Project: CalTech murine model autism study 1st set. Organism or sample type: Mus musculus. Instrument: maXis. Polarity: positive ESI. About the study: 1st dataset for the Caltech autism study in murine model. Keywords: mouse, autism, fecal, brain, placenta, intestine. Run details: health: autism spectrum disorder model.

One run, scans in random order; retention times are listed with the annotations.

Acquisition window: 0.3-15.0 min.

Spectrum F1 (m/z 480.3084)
480.306 → 100 (C23H47NO7P+ (precursor))
339.290 → 68 (C21H39O3+ (C2H8NO4P lost))
462.301 → 24
340.293 → 10
308.295 → 7 (C20H38NO+ (C3H9O6P lost))
184.074 → 6
463.307 → 6
142.028 → 6
216.064 → 5
419.255 → 4 (C21H40O6P+ (C2H7NO lost))
462.179 → 3
309.291 → 3
478.240 → 3
124.999 → 3 (C2H6O4P+)
313.270 → 3
123.120 → 3
413.232 → 3
426.897 → 2
Spectrum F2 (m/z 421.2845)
421.286 → 100 (C27H37N2O2+ (precursor))
251.082 → 84 (C15H11N2O2+ (C12H26 lost))
350.199 → 23 (C22H26N2O2+•)
252.084 → 14
309.159 → 11 (C19H21N2O2+ (C8H16 lost))
308.153 → 10
223.087 → 7 (C14H11N2O+ (C13H26O lost))
351.203 → 5
224.086 → 3
403.270 → 2
239.082 → 2
321.165 → 2
238.071 → 2
310.163 → 2
322.166 → 2
Spectrum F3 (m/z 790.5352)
184.073 → 100 (C5H15NO4P+)
649.518 → 59 (C43H69O4+ (C2H8NO4P lost))
790.538 → 56 (C45H77NO8P+ (precursor))
787.601 → 31
650.520 → 30
786.607 → 22
787.508 → 8
788.611 → 8
185.076 → 7
786.512 → 6
787.666 → 5
788.516 → 5
159.116 → 4
744.470 → 3
788.680 → 3
651.528 → 3
367.193 → 3
624.504 → 3
Spectrum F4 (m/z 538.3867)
538.388 → 100 (C27H57NO7P+ (precursor))
184.073 → 69 (C5H15NO4P+)
104.108 → 36 (C5H14NO+)
125.000 → 15 (C2H6O4P+)
498.498 → 10
126.000 → 9
453.204 → 8
185.078 → 7
536.405 → 7
432.659 → 7
412.780 → 6
194.085 → 6
358.970 → 6
450.874 → 6
480.120 → 6
301.113 → 6
358.386 → 6
106.948 → 6
Spectrum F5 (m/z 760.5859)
623.504 → 100 (C41H67O4+ (CH16NO4P lost))
624.507 → 29
184.074 → 6
354.278 → 4 (C24H36NO+)
313.273 → 4 (C19H37O3+)
239.236 → 3
760.587 → 3 (C42H83NO8P+ (precursor))
282.279 → 3
625.510 → 2
Spectrum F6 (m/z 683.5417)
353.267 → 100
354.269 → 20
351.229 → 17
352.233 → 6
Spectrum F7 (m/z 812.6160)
184.073 → 100 (C5H15NO4P+)
812.617 → 19 (C46H87NO8P+ (precursor))
810.601 → 13
809.586 → 8
627.533 → 7 (C41H71O4+ (C5H16NO4P lost))
185.076 → 6
146.982 → 5
808.580 → 5
125.000 → 2
625.514 → 2

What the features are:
F1 (480.3084): The ion is C23H47NO7P+. Class: Glycerophospholipids. Eluted at 8.6 min.
F2 (421.2845): Likely formula C27H36N2O2 ([M+H]+, ion C27H37N2O2+). Eluted at 12.6 min.
Chance of each structure for C27H36N2O2 [M+H]+: 1-(2-ethylhexylamino)-4-(pentylamino)anthracene-9,10-dione, CCCCCNc1ccc(NCC(CC)CCCC)c2c1C(=O)c1ccccc1C2=O, p=0.10; CCCCCCCCNc1ccc(NCCCCC)c2c1C(=O)c1ccccc1C2=O (in silico), p=0.09; CCCCC(CC)CNc1ccc(NCCC(C)C)c2c1C(=O)c1ccccc1C2=O, p=0.09; other, p=0.72
F3 (790.5352): The ion is C45H77NO8P+. Confidence 1.00. Eluted at 13.4 min.
F4 (538.3867): Lipid: LPC 19:0 (C27H56NO7P, [M+H]+). Eluted at 9.7 min.
F5 (760.5859): The ion is C42H83NO8P+. Confidence 0.99. Eluted at 13.2 min.
F6 (683.5417): The ion is C38H76NaO8+. Confidence 0.95. Eluted at 10.3 min.
F7 (812.6160): Likely formula C46H86NO8P ([M+H]+, ion C46H87NO8P+). Class: Glycerophospholipids. Eluted at 11.4 min.
